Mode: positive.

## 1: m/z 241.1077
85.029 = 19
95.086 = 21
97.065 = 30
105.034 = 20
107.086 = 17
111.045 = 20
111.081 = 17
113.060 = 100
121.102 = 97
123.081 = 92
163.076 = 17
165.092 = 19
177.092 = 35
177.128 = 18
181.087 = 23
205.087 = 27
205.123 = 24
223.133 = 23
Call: Likely formula C12H16O5 ([M+H]+, ion C12H17O5+). Confidence 0.77. Retention 11.4 min.

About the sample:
Source given for the study: C57BL/6
Mass spectrometer: Q-Exactive
Preparation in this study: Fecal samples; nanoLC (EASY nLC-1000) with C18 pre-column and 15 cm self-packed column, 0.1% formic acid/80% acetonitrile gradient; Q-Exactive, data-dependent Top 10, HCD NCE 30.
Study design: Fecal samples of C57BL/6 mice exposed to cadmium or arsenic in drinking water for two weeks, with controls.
Method: nanoLC Q-Exactive positive DDA
Study: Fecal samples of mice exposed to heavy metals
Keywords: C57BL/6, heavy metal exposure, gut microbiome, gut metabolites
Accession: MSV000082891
